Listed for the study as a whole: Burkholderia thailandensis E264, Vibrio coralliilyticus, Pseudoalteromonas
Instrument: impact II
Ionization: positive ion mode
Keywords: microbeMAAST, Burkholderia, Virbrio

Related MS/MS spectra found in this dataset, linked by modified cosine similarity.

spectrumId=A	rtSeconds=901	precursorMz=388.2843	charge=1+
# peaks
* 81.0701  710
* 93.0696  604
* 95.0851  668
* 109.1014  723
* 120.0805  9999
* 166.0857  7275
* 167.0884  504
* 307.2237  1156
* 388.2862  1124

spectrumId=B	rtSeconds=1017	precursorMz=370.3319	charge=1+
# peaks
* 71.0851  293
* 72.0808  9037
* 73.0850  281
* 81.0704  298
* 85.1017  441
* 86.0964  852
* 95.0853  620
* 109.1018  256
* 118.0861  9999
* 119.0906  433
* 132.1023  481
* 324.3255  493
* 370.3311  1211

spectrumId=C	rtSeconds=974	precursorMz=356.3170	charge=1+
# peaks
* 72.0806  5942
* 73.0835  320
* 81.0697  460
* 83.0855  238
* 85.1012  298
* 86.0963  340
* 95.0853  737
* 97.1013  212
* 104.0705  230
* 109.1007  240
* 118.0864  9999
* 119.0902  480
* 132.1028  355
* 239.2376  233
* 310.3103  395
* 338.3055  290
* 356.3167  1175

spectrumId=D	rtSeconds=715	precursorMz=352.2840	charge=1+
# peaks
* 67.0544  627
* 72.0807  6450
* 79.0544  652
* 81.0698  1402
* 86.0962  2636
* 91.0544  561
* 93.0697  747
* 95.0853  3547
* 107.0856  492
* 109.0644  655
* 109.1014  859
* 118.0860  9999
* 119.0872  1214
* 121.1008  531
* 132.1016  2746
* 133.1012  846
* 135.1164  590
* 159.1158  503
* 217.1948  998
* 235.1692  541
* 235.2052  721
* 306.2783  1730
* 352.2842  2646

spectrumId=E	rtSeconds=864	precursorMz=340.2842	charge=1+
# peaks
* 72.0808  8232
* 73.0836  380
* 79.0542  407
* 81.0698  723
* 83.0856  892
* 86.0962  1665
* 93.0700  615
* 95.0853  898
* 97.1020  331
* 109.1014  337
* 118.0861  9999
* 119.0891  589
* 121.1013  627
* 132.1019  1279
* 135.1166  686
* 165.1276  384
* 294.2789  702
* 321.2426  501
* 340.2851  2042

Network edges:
B vs C: delta m/z 14.0150, +CH2
C vs E: delta m/z 16.0327, +CH4
D vs E: delta m/z 11.9998, +C
A vs E: delta m/z 48.0001, +C4

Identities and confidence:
C: Likely formula C21H41NO3 ([M+H]+, ion C21H42NO3+). Likely class: Carboxylic acids and derivatives. (p = 0.96)
B: Likely formula C22H43NO3 ([M+H]+, ion C22H44NO3+). Likely class: Carboxylic acids and derivatives. (p = 0.99)
E: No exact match. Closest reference: a known compound, CCCCCCCCCCCCCC(=O)NC(CCC)C(=O)O ([M+H]+ 328.2846), shifted by +12.0000 (+C). So [M+H]+ of C20H37NO3. The link is tentative.
D: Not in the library, but it fragments like FA 12:2 amide of valine offset by +56.0626 = +C4H8. Likely C21H37NO3, observed as [M+H]+. Probably C4H8 more (longer chain); the site is not known. The link is tentative.
A: Likely formula C24H37NO3 ([M+H]+, ion C24H38NO3+). Likely class: Carboxylic acids and derivatives.
